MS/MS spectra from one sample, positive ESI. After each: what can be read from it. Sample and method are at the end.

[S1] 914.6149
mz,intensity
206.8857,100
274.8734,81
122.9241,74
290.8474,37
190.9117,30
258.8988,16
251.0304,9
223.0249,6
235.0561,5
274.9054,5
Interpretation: Not annotated. Retention 96 s.

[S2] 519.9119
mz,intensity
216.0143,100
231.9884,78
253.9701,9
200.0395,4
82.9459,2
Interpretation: Unassigned. Retention 95 s.

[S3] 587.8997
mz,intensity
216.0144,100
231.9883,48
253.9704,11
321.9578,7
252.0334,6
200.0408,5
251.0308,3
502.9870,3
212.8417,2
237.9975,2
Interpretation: Not annotated. Retention 95 s.

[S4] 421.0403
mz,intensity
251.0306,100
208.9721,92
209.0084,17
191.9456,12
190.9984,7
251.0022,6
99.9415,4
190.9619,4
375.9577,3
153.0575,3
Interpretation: No confident match or formula. Retention 99 s.

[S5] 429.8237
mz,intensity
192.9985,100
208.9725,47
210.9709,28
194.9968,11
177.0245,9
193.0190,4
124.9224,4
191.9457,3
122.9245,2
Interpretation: No confident match or formula. Retention 98 s.

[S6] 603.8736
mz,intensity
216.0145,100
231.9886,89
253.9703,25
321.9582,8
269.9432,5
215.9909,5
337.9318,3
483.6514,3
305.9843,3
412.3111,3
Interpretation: Not annotated. Retention 97 s.

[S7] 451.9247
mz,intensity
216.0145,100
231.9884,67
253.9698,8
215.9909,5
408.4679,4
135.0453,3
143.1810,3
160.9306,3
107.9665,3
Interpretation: No annotation. Retention 96 s.

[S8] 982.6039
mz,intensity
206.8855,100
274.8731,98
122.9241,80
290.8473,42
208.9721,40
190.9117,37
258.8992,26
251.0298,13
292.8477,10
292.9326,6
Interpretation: Not annotated. Retention 98 s.

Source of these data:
Organism or sample type: Sorghum bicolor
Acquired on: Orbitrap Fusion
Sample metadata: strain: accession PI29; material: root; method: HSS T3 reversed-phase LC, positive ESI, Orbitrap Fusion
Study: Sorghum Root Metabolomics
